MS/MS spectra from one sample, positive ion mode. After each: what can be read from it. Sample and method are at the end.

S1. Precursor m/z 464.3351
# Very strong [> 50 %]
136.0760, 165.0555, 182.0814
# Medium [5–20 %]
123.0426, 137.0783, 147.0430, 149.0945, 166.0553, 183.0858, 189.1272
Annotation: Likely formula C27H45NO5 ([M+H]+, ion C27H46NO5+). Likely class: Carboxylic acids and derivatives. Estimated probability 0.95. It comes off at 6.6 min.
Fragment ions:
- m/z 136.0760 C8H10NO+
- m/z 165.0555 C9H9O3+
- m/z 182.0814 C9H12NO3+
- m/z 189.1272 C13H17O+

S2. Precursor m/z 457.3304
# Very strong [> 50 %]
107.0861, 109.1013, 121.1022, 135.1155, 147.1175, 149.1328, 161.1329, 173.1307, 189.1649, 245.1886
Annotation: The ion is C29H45O4+. Estimated probability 0.94. It comes off at 6.5 min.
Fragment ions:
- m/z 107.0861 C8H11+
- m/z 109.1013 C8H13+
- m/z 121.1022 C9H13+
- m/z 147.1175 C11H15+
- m/z 149.1328 C11H17+
- m/z 161.1329 C12H17+
- m/z 189.1649 C14H21+

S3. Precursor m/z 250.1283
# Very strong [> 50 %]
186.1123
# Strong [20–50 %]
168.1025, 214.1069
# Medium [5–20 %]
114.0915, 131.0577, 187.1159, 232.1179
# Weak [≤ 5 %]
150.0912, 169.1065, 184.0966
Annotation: Likely formula C10H19NO6 ([M+H]+, ion C10H20NO6+). Likely class: Carboxylic acids and derivatives. Estimated probability 0.99. It comes off at 0.3 min.
Fragment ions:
- m/z 114.0915 C6H12NO+
- m/z 168.1025 C9H14NO2+
- m/z 184.0966 C9H14NO3+
- m/z 186.1123 C9H16NO3+
- m/z 214.1069 C10H16NO4+
- m/z 232.1179 C10H18NO5+
Possible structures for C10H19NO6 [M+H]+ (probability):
- CC(C)C(NCC(=O)C(O)C(O)CO)C(=O)O: 0.30
- O=C(O)CCCCNCC1(O)OCC(O)C1O: 0.08
- not listed: 0.62

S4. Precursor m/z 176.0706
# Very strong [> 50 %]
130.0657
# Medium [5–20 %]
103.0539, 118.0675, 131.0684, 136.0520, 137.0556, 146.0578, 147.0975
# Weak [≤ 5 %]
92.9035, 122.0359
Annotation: Likely formula C10H9NO2 ([M+H]+, ion C10H10NO2+). Likely class: Indoles and derivatives. Estimated probability 0.96. It comes off at 2.8 min.
Fragment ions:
- m/z 103.0539 C8H7+
- m/z 130.0657 C9H8N+
Possible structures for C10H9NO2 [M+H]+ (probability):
- Indole-3-acetic acid, O=C(O)Cc1c[nH]c2ccccc12: 0.36
- not listed: 0.64

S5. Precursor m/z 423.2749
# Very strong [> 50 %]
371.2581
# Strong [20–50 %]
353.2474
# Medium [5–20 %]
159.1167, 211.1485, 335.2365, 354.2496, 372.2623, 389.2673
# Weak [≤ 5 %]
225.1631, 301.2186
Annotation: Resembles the [M+H]+ spectrum of 2b-Hydroxycholate (CC(CCC(=O)O)C1CCC2C3C(O)CC4CC(O)C(O)CC4(C)C3CC(O)C12C, m/z 425.2898); the precursor differs by -H2. Ion C24H39O6+, neutral C24H38O6. Most simply two fewer hydrogens (one more ring or double bond), position undetermined. The formula is firmer than the structure. It comes off at 5.2 min.
Fragment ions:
- m/z 159.1167 C12H15+
- m/z 211.1485 C16H19+
- m/z 225.1631 C17H21+

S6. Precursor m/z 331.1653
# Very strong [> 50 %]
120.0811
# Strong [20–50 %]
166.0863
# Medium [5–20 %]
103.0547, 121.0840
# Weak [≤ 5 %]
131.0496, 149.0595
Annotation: The ion is C18H23N2O4+. Likely class: Carboxylic acids and derivatives. Estimated probability 1.00. It comes off at 0.5 min.
Fragment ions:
- m/z 103.0547 C8H7+
- m/z 120.0811 C8H10N+
- m/z 166.0863 C9H12NO2+
Possible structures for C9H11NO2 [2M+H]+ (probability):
- Phenylalanine, NC(Cc1ccccc1)C(=O)O: 0.30
- not listed: 0.70

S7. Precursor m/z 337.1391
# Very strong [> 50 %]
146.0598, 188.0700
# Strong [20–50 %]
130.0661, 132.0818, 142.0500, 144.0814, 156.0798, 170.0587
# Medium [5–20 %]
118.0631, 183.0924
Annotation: Level 3: related to the [M+H]+ ion of 1-beta-D-Glucopyranosyl-L-tryptophan, NC(Cc1cn(C2OC(CO)C(O)C(O)C2O)c2ccccc12)C(=O)O, with -CH2O (-30.0106 Da). So [M+H]+ of C16H20N2O6. The link is tentative. It comes off at 0.9 min.
Fragment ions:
- m/z 130.0661 C9H8N+
- m/z 132.0818 C9H10N+
- m/z 142.0500 C6H8NO3+
- m/z 144.0814 C10H10N+
- m/z 146.0598 C9H8NO+
- m/z 183.0924 C12H11N2+
- m/z 188.0700 C11H10NO2+

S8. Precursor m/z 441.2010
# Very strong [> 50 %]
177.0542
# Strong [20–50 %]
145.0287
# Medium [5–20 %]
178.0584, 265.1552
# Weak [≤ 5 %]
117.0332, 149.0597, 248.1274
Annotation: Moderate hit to Diferuloyl putrescine, COc1cc(C=CC(=O)NCCCCNC(=O)C=Cc2ccc(O)c(OC)c2)ccc1O; C24H28N2O6 as [M+H]+. The formula is firmer than the structure. (Phenols). It comes off at 4.0 min.
Fragment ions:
- m/z 117.0332 C8H5O+
- m/z 145.0287 C9H5O2+
- m/z 149.0597 C9H9O2+
- m/z 177.0542 C10H9O3+
- m/z 248.1274 C14H18NO3+
- m/z 265.1552 C14H21N2O3+

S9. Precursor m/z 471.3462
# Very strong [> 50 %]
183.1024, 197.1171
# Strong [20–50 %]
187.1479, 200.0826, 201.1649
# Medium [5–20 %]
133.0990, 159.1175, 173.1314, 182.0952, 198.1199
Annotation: The ion is C30H47O4+. Estimated probability 0.98. It comes off at 5.5 min.
Fragment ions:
- m/z 159.1175 C12H15+
- m/z 183.1024 C10H15O3+
- m/z 187.1479 C14H19+
- m/z 197.1171 C11H17O3+
- m/z 200.0826 C13H12O2+•
- m/z 201.1649 C15H21+

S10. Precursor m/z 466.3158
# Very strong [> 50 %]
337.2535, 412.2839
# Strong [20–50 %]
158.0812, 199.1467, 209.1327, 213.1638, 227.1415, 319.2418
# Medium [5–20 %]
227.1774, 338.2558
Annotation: [M+H]+ of C26H43NO6. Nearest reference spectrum glycocholic acid, CC(CCC(O)=NCC(=O)O)C1CCC2C3C(O)CC4CC(O)CCC4(C)C3CC(O)C12C; the fit is partial, so an isomer is as likely. Class: Lipids and lipid-like molecules / Steroids and steroid derivatives. It comes off at 4.8 min.
Fragment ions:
- m/z 158.0812 C7H12NO3+
- m/z 209.1327 C16H17+
- m/z 213.1638 C16H21+
- m/z 319.2418 C24H31+
- m/z 337.2535 C24H33O+
- m/z 412.2839 C26H38NO3+

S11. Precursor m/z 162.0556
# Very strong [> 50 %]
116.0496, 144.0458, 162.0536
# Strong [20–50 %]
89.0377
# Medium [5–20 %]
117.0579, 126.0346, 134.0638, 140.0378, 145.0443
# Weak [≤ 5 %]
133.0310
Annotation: Putatively 2,8-Quinolinediol (C9H7NO2, [M+H]+): O=c1ccc2cccc(O)c2[nH]1. Belongs to Quinolines and derivatives. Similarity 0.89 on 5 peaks. It comes off at 2.4 min.
Fragment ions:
- m/z 89.0377 C7H5+
- m/z 116.0496 C8H6N+
- m/z 117.0579 C8H7N+•
- m/z 162.0536 C9H8NO2+ (precursor)

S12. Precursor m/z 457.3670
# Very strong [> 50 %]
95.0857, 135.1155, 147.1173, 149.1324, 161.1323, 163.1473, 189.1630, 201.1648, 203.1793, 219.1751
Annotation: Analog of Soyaspongenol C (CC1(C)C=CC2(C)CCC3(C)C(=CCC4C5(C)CCC(O)C(C)(CO)C5CCC43C)C2C1); mass difference +15.9949, +O. Formula C30H48O3, [M+H]+. Probably an extra oxygen (hydroxylated or oxidized form); the site is not known. It comes off at 6.5 min.
Fragment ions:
- m/z 95.0857 C7H11+
- m/z 147.1173 C11H15+
- m/z 149.1324 C11H17+
- m/z 161.1323 C12H17+
- m/z 163.1473 C12H19+
- m/z 189.1630 C14H21+
- m/z 201.1648 C15H21+
- m/z 203.1793 C15H23+
- m/z 219.1751 C15H23O+

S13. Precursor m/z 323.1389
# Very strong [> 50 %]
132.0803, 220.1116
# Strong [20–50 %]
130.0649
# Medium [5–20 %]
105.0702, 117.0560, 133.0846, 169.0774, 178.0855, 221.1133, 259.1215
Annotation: Likely formula C19H18N2O3 ([M+H]+, ion C19H19N2O3+). Estimated probability 0.92. It comes off at 3.7 min.
Fragment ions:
- m/z 105.0702 C8H9+
- m/z 130.0649 C9H8N+
- m/z 132.0803 C9H10N+
- m/z 178.0855 C10H12NO2+
- m/z 220.1116 C16H14N+
- m/z 259.1215 C15H17NO3+•
Possible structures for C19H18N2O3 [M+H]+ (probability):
- O=C(CNC(Cc1ccccc1)C(=O)O)c1c[nH]c2ccccc12 (in silico): 0.16
- not listed: 0.84

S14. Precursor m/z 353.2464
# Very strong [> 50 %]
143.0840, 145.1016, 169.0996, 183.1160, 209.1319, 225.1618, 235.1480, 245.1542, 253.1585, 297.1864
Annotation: The ion is C24H33O2+. Likely class: Steroids and steroid derivatives. Possibly formed in the source. Estimated probability 1.00. It comes off at 4.9 min.
Fragment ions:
- m/z 145.1016 C11H13+
- m/z 183.1160 C14H15+
- m/z 209.1319 C16H17+
- m/z 235.1480 C18H19+
- m/z 245.1542 C16H21O2+
- m/z 253.1585 C18H21O+
- m/z 297.1864 C20H25O2+

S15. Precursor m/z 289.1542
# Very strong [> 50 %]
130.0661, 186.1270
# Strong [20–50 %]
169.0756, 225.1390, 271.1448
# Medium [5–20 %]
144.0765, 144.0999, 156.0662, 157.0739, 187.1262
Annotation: Likely formula C16H20N2O3 ([M+H]+, ion C16H21N2O3+). Likely class: Carboxylic acids and derivatives. Estimated probability 0.94. It comes off at 3.3 min.
Fragment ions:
- m/z 130.0661 C9H8N+
- m/z 156.0662 C7H10NO3+
- m/z 169.0756 C11H9N2+
- m/z 186.1270 C13H16N+
- m/z 225.1390 C15H17N2+
- m/z 271.1448 C16H19N2O2+

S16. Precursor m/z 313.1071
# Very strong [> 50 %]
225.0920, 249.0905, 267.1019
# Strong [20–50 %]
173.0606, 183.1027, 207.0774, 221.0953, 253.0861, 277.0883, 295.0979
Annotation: Likely formula C18H16O5 ([M+H]+, ion C18H17O5+). Estimated probability 0.87. It comes off at 3.7 min.
Fragment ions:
- m/z 173.0606 C11H9O2+
- m/z 221.0953 C16H13O+
- m/z 225.0920 C15H13O2+
- m/z 249.0905 C17H13O2+
- m/z 253.0861 C16H13O3+
- m/z 267.1019 C17H15O3+
- m/z 295.0979 C18H15O4+

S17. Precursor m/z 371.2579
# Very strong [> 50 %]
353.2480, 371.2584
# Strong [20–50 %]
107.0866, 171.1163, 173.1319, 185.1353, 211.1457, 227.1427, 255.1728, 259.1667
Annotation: The ion is C24H35O3+. Estimated probability 1.00. It comes off at 5.2 min.
Fragment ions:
- m/z 107.0866 C8H11+
- m/z 171.1163 C13H15+
- m/z 173.1319 C13H17+
- m/z 227.1427 C16H19O+
- m/z 353.2480 C24H33O2+
- m/z 371.2584 C24H35O3+ (precursor)

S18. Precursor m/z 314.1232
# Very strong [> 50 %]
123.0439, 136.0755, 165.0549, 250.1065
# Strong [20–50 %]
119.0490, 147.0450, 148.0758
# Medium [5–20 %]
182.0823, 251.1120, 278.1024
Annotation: Likely formula C14H19NO7 ([M+H]+, ion C14H20NO7+). Likely class: Carboxylic acids and derivatives. Estimated probability 0.96. It comes off at 0.4 min.
Fragment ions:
- m/z 119.0490 C8H7O+
- m/z 123.0439 C7H7O2+
- m/z 136.0755 C8H10NO+
- m/z 147.0450 C9H7O2+
- m/z 148.0758 C9H10NO+
- m/z 165.0549 C9H9O3+
- m/z 182.0823 C9H12NO3+
- m/z 250.1065 C13H16NO4+
- m/z 278.1024 C14H16NO5+
Possible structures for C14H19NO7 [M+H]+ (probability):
- O=C(O)C(Cc1ccc(O)cc1)NCC1(O)OCC(O)C1O (in silico): 0.14
- O=C(O)C(Cc1ccc(O)cc1)NCC(=O)C(O)C(O)CO (in silico): 0.07
- not listed: 0.79

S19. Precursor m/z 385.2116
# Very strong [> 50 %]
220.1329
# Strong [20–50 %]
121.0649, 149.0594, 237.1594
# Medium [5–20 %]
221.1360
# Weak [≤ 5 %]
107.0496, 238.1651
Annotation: The ion is C22H29N2O4+. Estimated probability 0.99. It comes off at 3.8 min.
Fragment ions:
- m/z 107.0496 C7H7O+
- m/z 121.0649 C8H9O+
- m/z 149.0594 C9H9O2+
- m/z 220.1329 C13H18NO2+
- m/z 237.1594 C13H21N2O2+

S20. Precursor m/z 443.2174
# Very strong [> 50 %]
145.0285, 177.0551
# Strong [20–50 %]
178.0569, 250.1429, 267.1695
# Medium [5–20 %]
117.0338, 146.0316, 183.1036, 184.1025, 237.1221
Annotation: The ion is C24H31N2O6+. Likely class: Cinnamic acids and derivatives. Estimated probability 0.95. It comes off at 3.9 min.
Fragment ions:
- m/z 117.0338 C8H5O+
- m/z 145.0285 C9H5O2+
- m/z 177.0551 C10H9O3+
- m/z 250.1429 C14H20NO3+
- m/z 267.1695 C14H23N2O3+

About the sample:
Species: Mus musculus
MS platform: impact
Method: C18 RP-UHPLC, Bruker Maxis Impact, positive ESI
Extract: methanol-water (1:1)
Material: caecum tissue
Health: healthy
Study: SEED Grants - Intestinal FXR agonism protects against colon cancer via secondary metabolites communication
